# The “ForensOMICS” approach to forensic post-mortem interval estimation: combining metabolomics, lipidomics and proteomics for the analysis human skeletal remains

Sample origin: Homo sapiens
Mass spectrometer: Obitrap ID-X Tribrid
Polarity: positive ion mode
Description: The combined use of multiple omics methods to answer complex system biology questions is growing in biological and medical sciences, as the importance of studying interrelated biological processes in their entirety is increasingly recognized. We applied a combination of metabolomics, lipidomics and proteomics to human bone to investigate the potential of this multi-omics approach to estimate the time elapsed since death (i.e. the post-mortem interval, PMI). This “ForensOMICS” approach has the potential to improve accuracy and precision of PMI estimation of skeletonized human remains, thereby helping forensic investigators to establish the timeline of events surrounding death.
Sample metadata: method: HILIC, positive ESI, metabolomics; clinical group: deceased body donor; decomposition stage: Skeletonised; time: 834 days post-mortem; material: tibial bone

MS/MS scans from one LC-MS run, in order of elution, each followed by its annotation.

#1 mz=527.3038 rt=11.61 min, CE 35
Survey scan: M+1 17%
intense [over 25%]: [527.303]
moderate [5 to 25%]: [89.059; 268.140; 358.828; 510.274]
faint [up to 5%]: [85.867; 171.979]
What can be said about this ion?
Unassigned.

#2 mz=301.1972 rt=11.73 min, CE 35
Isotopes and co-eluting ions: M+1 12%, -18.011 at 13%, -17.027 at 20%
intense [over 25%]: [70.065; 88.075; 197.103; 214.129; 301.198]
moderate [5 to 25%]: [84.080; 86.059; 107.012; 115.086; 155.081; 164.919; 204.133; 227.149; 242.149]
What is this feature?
Ion C12H25N6O3+; neutral C12H24N6O3, RDBE 4; structure open.
Peaks:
  70.065: C4H8N+
  84.080: C5H10N+
  86.059: C4H8NO+
  88.075: C4H10NO+
  115.086: C5H11N2O+
  155.081: C7H11N2O2+
  197.103: C8H13N4O2+
  204.133: C8H18N3O3+
  214.129: C8H16N5O2+
  227.149: C10H19N4O2+
  242.149: C11H20N3O3+
  301.198: C12H25N6O3+ (precursor)

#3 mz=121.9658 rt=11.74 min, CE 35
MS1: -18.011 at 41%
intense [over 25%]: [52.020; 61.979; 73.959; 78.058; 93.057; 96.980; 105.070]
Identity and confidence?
No annotation.

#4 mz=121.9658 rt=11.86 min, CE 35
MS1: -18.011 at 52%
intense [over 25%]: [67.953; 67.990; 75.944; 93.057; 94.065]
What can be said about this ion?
No confident match or formula.

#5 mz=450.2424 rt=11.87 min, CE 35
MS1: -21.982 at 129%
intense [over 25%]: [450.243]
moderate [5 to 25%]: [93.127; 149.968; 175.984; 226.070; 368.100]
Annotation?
No annotation.

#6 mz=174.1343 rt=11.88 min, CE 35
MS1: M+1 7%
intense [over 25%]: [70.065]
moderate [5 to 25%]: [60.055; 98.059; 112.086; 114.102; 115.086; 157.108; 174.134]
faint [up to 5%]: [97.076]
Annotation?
Ion formula C6H16N5O+; adduct and structure open.
Peaks:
  70.065: C4H8N+
  97.076: C5H9N2+
  112.086: C5H10N3+
  114.102: C5H12N3+
  115.086: C5H11N2O+
  157.108: C6H13N4O+
  174.134: C6H16N5O+ (precursor)

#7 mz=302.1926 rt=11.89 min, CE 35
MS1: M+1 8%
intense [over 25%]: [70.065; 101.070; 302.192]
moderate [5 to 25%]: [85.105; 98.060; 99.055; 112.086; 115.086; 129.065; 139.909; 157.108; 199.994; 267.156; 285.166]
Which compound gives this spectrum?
C11H24N7O3+; most likely C11H23N7O3 as [M+H]+. No structure assigned.
Peaks:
  70.065: C4H8N+
  98.060: C5H8NO+
  99.055: C4H7N2O+
  101.070: C4H9N2O+
  112.086: C5H10N3+
  115.086: C5H11N2O+
  129.065: C5H9N2O2+
  157.108: C6H13N4O+
  267.156: C11H19N6O2+
  285.166: C11H21N6O3+
  302.192: C11H24N7O3+ (precursor)

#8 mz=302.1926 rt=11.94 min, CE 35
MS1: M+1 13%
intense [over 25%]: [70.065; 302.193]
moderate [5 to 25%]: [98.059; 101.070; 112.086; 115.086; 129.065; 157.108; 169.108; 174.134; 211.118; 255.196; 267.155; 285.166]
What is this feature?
C11H24N7O3+; most likely C11H23N7O3 as [M+H]+. No structure assigned.
Peaks:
  70.065: C4H8N+
  98.059: C5H8NO+
  101.070: C4H9N2O+
  112.086: C5H10N3+
  115.086: C5H11N2O+
  129.065: C5H9N2O2+
  157.108: C6H13N4O+
  169.108: C7H13N4O+
  174.134: C6H16N5O+
  211.118: C9H15N4O2+
  267.155: C11H19N6O2+
  285.166: C11H21N6O3+
  302.193: C11H24N7O3+ (precursor)

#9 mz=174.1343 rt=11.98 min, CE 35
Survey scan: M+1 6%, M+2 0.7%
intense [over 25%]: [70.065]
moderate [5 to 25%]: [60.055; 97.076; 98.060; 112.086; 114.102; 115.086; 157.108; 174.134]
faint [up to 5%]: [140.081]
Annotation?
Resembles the [M+H]+ spectrum of Arginine (N=C(N)NCCCC(N)C(=O)O, m/z 175.1190); the precursor differs by +HN -O. Likely C6H15N5O, observed as [M+H]+. Likely change: O replaced by NH (such as acid to amide). The link is tentative.
Peaks:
  70.065: C4H8N+
  97.076: C5H9N2+
  112.086: C5H10N3+
  114.102: C5H12N3+
  115.086: C5H11N2O+
  157.108: C6H13N4O+
  174.134: C6H16N5O+ (precursor)

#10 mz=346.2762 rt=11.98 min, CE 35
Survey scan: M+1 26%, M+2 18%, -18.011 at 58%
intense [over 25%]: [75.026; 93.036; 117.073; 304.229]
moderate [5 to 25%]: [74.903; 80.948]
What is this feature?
Level 4: C19H39NO2S | [M+H]+.
Peaks:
  75.026: C3H7S+
  93.036: C3H9OS+
  117.073: C6H13S+
  304.229: C16H34NO2S+

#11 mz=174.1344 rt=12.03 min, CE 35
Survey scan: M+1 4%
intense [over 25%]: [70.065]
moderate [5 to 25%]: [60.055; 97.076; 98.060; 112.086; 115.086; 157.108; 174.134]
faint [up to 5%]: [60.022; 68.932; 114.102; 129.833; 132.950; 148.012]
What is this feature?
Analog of Arginine (N=C(N)NCCCC(N)C(=O)O); mass difference -0.9840, +HN -O. That gives C6H15N5O ([M+H]+). The formula is firmer than the structure.
Peaks:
  70.065: C4H8N+
  97.076: C5H9N2+
  112.086: C5H10N3+
  114.102: C5H12N3+
  115.086: C5H11N2O+
  157.108: C6H13N4O+
  174.134: C6H16N5O+ (precursor)

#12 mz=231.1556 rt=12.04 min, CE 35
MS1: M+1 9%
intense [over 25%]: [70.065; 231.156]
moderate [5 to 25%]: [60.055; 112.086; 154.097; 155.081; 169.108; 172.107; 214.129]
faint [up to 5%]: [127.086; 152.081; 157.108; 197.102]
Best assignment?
C8H19N6O2+; most likely C8H18N6O2 as [M+H]+. No structure assigned. Likely class: Carboxylic acids and derivatives.
Candidates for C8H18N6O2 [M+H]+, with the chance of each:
  NC(=O)CNC(=O)C(N)CCCN=C(N)N: 0.17
  none of these: 0.83
Peaks:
  70.065: C4H8N+
  112.086: C5H10N3+
  127.086: C6H11N2O+
  154.097: C7H12N3O+
  169.108: C7H13N4O+
  172.107: C7H14N3O2+
  214.129: C8H16N5O2+
  231.156: C8H19N6O2+ (precursor)

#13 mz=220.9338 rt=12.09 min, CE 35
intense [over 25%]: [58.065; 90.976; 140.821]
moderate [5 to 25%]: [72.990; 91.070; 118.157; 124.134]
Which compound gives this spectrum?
Not annotated.

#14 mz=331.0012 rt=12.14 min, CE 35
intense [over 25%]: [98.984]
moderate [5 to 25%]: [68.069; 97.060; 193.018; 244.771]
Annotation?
Not annotated.

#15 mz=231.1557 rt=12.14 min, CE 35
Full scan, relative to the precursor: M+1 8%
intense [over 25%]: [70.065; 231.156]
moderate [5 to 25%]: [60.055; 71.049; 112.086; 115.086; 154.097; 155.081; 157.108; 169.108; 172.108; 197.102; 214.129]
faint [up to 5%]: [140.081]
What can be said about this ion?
C8H19N6O2+; most likely C8H18N6O2 as [M+H]+. No structure assigned.
Candidates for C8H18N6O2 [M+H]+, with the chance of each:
  NC(=O)CNC(=O)C(N)CCCN=C(N)N: 0.17
  none of these: 0.83
Peaks:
  70.065: C4H8N+
  71.049: C4H7O+
  112.086: C5H10N3+
  115.086: C5H11N2O+
  140.081: C6H10N3O+
  154.097: C7H12N3O+
  157.108: C6H13N4O+
  169.108: C7H13N4O+
  172.108: C7H14N3O2+
  214.129: C8H16N5O2+
  231.156: C8H19N6O2+ (precursor)

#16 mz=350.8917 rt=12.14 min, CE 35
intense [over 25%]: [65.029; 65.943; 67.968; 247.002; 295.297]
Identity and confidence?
No confident match or formula.

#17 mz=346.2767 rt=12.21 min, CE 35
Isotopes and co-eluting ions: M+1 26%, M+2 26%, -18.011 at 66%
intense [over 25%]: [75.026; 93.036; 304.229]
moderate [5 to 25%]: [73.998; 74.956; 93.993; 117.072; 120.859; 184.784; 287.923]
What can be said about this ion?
No annotation.

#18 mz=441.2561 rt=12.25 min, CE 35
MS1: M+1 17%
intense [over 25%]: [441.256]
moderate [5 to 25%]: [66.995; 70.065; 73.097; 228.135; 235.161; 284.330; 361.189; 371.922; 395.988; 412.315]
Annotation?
Unknown.

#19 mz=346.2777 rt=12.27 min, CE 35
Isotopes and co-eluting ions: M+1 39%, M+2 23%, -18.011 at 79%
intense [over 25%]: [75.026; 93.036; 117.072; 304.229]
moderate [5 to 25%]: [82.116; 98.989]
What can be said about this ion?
No annotation.

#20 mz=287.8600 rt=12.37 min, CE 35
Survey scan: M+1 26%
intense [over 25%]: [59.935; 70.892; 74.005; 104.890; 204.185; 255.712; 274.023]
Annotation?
No confident match or formula.

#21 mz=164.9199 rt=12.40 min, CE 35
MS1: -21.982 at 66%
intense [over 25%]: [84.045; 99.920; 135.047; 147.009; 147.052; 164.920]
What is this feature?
No annotation.

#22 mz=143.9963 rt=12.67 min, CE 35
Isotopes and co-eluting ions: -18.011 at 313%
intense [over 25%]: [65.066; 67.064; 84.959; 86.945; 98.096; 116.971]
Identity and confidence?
No annotation.

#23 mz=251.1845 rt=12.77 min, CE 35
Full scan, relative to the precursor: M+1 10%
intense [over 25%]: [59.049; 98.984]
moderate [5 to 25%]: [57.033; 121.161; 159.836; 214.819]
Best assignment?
C12H27O5+; most likely C12H26O5 as [M+H]+. No structure assigned. Likely class: Organooxygen compounds.
Candidates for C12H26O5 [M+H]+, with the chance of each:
  Tetrapropylene glycol, CC(O)COC(C)COC(C)COC(C)CO: 0.46
  3-[3-[3-(3-hydroxypropoxy)propoxy]propoxy]propan-1-ol, OCCCOCCCOCCCOCCCO: 0.10
  CC(O)COCC(C)OC(C)COCC(C)O: 0.06
  CC(O)COC(C)COCC(C)OCC(C)O: 0.06
  1-[2-[2-(2-hydroxypropoxy)propoxy]propoxy]propan-2-ol, CC(O)COCC(C)OCC(C)OCC(C)O: 0.06
  none of these: 0.26
Peaks:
  57.033: C3H5O+
  59.049: C3H7O+

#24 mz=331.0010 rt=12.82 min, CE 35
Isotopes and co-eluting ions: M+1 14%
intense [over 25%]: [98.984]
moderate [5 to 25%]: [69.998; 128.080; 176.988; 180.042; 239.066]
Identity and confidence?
No confident match or formula.

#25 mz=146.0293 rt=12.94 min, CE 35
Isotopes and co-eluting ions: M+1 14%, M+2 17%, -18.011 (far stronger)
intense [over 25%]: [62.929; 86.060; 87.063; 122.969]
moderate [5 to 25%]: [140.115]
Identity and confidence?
No annotation.

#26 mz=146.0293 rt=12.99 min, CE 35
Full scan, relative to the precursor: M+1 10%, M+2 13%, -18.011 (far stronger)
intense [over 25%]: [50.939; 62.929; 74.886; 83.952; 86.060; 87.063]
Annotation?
Unassigned.

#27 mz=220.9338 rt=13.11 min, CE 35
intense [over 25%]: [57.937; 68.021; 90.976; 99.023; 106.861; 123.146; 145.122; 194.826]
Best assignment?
Not annotated.

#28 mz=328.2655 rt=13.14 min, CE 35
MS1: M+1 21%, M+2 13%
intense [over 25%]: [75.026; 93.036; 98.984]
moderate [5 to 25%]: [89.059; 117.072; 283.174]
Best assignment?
Unknown.

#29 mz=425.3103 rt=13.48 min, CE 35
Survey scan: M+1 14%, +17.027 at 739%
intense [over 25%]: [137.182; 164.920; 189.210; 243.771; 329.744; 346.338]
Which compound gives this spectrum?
Not annotated.

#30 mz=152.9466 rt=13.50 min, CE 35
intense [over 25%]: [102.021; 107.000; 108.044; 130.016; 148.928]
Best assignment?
Unassigned.

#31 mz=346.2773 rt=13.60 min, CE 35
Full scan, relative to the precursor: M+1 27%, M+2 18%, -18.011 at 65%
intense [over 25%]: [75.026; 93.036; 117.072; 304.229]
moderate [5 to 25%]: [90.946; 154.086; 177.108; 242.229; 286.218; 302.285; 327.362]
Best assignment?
Unknown.

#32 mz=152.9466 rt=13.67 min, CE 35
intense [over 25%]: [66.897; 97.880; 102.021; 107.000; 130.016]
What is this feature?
Unknown.

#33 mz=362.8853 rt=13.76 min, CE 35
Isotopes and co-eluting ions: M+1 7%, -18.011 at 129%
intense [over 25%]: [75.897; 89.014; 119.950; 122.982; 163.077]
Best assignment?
No annotation.
